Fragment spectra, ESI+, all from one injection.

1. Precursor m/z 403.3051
Very strong [over 60%]: [129.018 [C5H5O4+]]
Strong [25 to 60%]: [69.034 [C4H5O+] 129.055 [C6H9O3+] 157.014 185.081 [C9H13O4+] 123.044 [C7H7O2+]]
Medium [5 to 25%]: [83.049 [C5H7O+] 139.003 57.070 [C4H9+] 111.044 [C6H7O2+] 81.034 [C5H5O+] 385.297 71.086 [C5H11+] 81.070 [C6H9+] 147.065 [C6H11O4+] 95.086 [C7H11+] 109.101 [C8H13+] 85.029 [C4H5O2+] 259.154 [C13H23O5+] 217.035 99.044 [C5H7O2+] 85.101 [C6H13+] 61.029 [C2H5O2+] 57.034 [C3H5O+] 239.237 [C16H31O+] 111.008 [C5H3O3+] 67.055 [C5H7+]]
Weak [up to 5%]: [83.086 [C6H11+] 69.070 [C5H9+] 55.055 [C4H7+] 97.101 [C7H13+] 123.117 71.050 87.044 137.132 330.903]
Best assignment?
Composition C22H43O6+; not identified further. RT = 587 s.
Ranked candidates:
30% Span 40, CCCCCCCCCCCCCCCC(=O)OCC(O)C1OCC(O)C1O as [M+H]+
16% CCCCCCCCCCCCCCCC(=O)OC(CO)C(O)C(O)C(O)CO as [M+H-H2O]+
16% CCCCCCCCCCCCCCCC(=O)OC(C(O)CO)C(O)C(O)CO as [M+H-H2O]+
9% 2,3,4,5,6-pentahydroxyhexyl hexadecanoate, CCCCCCCCCCCCCCCC(=O)OCC(O)C(O)C(O)C(O)CO as [M+H-H2O]+
4% (3,4,5-trihydroxyoxan-2-yl)methyl hexadecanoate, CCCCCCCCCCCCCCCC(=O)OCC1OCC(O)C(O)C1O as [M+H]+
25% not listed

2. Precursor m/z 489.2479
Very strong [over 60%]: [267.123 [C14H19O5+] 107.049 [C7H7O+]]
Strong [25 to 60%]: [163.112 [C11H15O+]]
Medium [5 to 25%]: [105.070 [C8H9+] 83.049 [C5H7O+] 323.187 415.176 [C23H27O7+ loss of C4H10O] 149.060 [C9H9O2+] 71.050 [C4H7O+] 159.081 [C11H11O+] 101.060 [C5H9O2+]]
Weak [up to 5%]: [161.082 [C7H13O4+] 121.065 119.049 471.240 363.324 57.071 74.037 385.027 166.080]
Which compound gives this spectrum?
Likely formula C27H36O8 ([M+H]+, ion C27H37O8+). RT = 609 s.
Ranked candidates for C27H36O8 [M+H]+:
19% CC(C)(C)c1cc(CCC(=O)OCC(CO)(CO)COC(=O)CCc2ccc(O)cc2)ccc1O (in silico)
81% not listed

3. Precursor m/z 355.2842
Very strong [over 60%]: [355.283 [C21H39O4+ (precursor)]]
Medium [5 to 25%]: [95.086 [C7H11+] 109.101 [C8H13+] 81.070 [C6H9+] 319.264 [C21H35O2+ loss of 2 H2O] 263.238 [C18H31O+ loss of C3H8O3] 67.055 [C5H7+] 245.227 [C18H29+] 69.070 [C5H9+] 121.101 [C9H13+] 93.070 [C7H9+] 135.117 [C10H15+] 83.086 [C6H11+] 76.040 337.274 [C21H37O3+ loss of H2O] 123.117 [C9H15+] 147.117 [C11H15+] 71.086 [C5H11+]]
Weak [up to 5%]: [149.133 [C11H17+] 107.086 [C8H11+] 57.070 [C4H9+] 161.132 [C12H17+] 79.054 [C6H7+] 97.101 [C7H13+] 133.102 [C10H13+] 163.149 [C12H19+] 137.096 [C9H13O+] 308.903 119.086 [C9H11+] 136.112 182.118 137.115 155.107 [C9H15O2+] 175.149 [C13H19+] 183.120 182.789]
Which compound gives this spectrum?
Composition C21H39O4+; not identified further. RT = 588 s.
Ranked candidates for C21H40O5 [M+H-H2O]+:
11% 11-hydroxyhenicosanedioic acid, O=C(O)CCCCCCCCCC(O)CCCCCCCCCC(=O)O
89% not listed

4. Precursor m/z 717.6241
Very strong [over 60%]: [341.305 [C21H41O3+]]
Strong [25 to 60%]: [95.086 [C7H11+] 71.086 [C5H11+] 57.070 [C4H9+]]
Medium [5 to 25%]: [267.268 [C18H35O+] 97.101 [C7H13+] 81.070 [C6H9+] 85.101 [C6H13+] 109.101 [C8H13+] 123.117 [C9H15+] 83.086 [C6H11+] 69.070 [C5H9+] 285.279 [C18H37O2+] 67.055 [C5H7+] 111.117 [C8H15+]]
Weak [up to 5%]: [137.133 [C10H17+] 55.055 [C4H7+] 151.148 75.044 125.133 249.257 57.034]
What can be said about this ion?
Composition C42H85O8+; not identified further. Likely class: Glycerolipids. RT = 623 s

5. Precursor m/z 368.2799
Very strong [over 60%]: [193.123 [C12H17O2+]]
Strong [25 to 60%]: [291.196 [C18H27O3+ loss of C3H11NO]]
Medium [5 to 25%]: [71.086 [C5H11+] 323.222 [C19H31O4+ loss of C2H7N] 107.086 [C8H11+] 81.070 [C6H9+]]
Weak [up to 5%]: [333.279 165.092 [C10H13O2+] 57.070 [C4H9+] 95.085 [C7H11+] 203.128 67.055 99.080 111.080 171.102 109.101 125.097 135.081 121.102 153.091 93.070 154.990 97.102 152.961]
Identity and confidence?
Best ion formula, uncertain: C21H38NO4+. RT = 582 s

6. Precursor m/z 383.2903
Very strong [over 60%]: [194.118 [C11H16NO2+]]
Strong [25 to 60%]: [212.128 [C11H18NO3+]]
Medium [5 to 25%]: [176.107 [C11H14NO+] 121.101 [C9H13+] 167.107 [C10H15O2+] 149.096 [C10H13O+] 166.123 [C10H16NO+] 134.096 [C9H12N+] 324.254 [C19H34NO3+ loss of C2H5NO] 148.112 [C10H14N+] 254.139 [C13H20NO4+] 119.049 [C8H7O+] 57.070 [C4H9+]]
Weak [up to 5%]: [71.086 [C5H11+] 125.060 301.203 111.044 95.085]
Annotation?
Likely formula C21H35NO4 ([M+NH4]+, ion C21H39N2O4+). RT = 593 s

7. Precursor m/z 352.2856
Very strong [over 60%]: [275.201 [C18H27O2+ loss of C3H11NO]]
Strong [25 to 60%]: [307.227 [C19H31O3+ loss of C2H7N]]
Medium [5 to 25%]: [257.191 [C18H25O+ loss of C3H13NO2] 173.133 [C13H17+] 311.257 74.097 [C4H12N+] 229.197 95.086 [C7H11+] 109.102 [C8H13+] 81.070 [C6H9+] 335.295 247.206 [C17H27O+] 159.117 [C12H15+] 67.055 [C5H7+] 222.111 255.077 206.767]
Weak [up to 5%]: [57.964]
What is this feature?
Level 4: C21H37NO3 | [M+H]+. RT = 586 s

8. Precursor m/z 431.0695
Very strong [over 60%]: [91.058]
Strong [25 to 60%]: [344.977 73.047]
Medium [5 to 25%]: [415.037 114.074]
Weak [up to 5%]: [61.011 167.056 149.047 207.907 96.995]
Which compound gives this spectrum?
Unknown. RT = 586 s

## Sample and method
Organism: Mus musculus
Mass spectrometer: Q Exactive
Study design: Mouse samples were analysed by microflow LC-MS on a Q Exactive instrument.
Preparation in this study: Microflow LC on a Q Exactive.
Sample: method: microflow LC, Q Exactive
Study: 07192021 samples QE data
Keywords: mouse
Repository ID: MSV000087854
